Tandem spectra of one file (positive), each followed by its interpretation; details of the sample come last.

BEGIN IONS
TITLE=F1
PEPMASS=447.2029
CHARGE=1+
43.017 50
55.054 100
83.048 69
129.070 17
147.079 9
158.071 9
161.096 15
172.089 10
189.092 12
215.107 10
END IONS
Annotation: Likely formula C24H30O8 ([M+H]+, ion C24H31O8+). Eluted at 3.2 min.
Peak assignments: m/z 43.017 C2H3O+ | m/z 55.054 C4H7+ | m/z 83.048 C5H7O+ | m/z 129.070 C10H9+ | m/z 147.079 C10H11O+ | m/z 161.096 C11H13O+ | m/z 172.089 C12H12O+• | m/z 215.107 C14H15O2+

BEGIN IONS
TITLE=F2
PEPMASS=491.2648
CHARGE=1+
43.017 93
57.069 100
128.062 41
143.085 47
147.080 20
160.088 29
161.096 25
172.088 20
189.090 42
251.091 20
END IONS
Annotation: The ion is C27H39O8+. Eluted at 3.2 min.
Peak assignments: m/z 43.017 C2H3O+ | m/z 57.069 C4H9+ | m/z 128.062 C10H8+• | m/z 143.085 C11H11+ | m/z 147.080 C10H11O+ | m/z 160.088 C11H12O+• | m/z 161.096 C11H13O+ | m/z 172.088 C12H12O+• | m/z 189.090 C12H13O2+ | m/z 251.091 C13H15O5+

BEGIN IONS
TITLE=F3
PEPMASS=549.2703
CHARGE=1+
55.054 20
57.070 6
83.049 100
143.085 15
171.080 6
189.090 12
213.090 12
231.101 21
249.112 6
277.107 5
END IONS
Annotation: The ion is C29H41O10+. Eluted at 3.2 min.
Peak assignments: m/z 55.054 C4H7+ | m/z 57.070 C4H9+ | m/z 83.049 C5H7O+ | m/z 143.085 C11H11+ | m/z 171.080 C12H11O+ | m/z 189.090 C12H13O2+ | m/z 213.090 C14H13O2+ | m/z 231.101 C14H15O3+ | m/z 249.112 C14H17O4+ | m/z 277.107 C15H17O5+

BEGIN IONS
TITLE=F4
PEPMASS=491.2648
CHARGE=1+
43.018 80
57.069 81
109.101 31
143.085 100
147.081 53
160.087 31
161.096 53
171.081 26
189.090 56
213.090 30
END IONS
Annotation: The ion is C27H39O8+. Eluted at 3.2 min.
Peak assignments: m/z 43.018 C2H3O+ | m/z 57.069 C4H9+ | m/z 109.101 C8H13+ | m/z 143.085 C11H11+ | m/z 147.081 C10H11O+ | m/z 160.087 C11H12O+• | m/z 161.096 C11H13O+ | m/z 171.081 C12H11O+ | m/z 189.090 C12H13O2+ | m/z 213.090 C14H13O2+

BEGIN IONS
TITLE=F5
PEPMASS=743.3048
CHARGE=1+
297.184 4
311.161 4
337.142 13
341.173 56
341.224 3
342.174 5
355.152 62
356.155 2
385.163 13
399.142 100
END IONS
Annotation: Unassigned. Eluted at 3.3 min.

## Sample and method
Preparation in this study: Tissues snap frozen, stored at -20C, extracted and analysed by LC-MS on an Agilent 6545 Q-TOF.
Run type: standard
Material: nortrilobolide
Study: Thapsia Chemical Defense
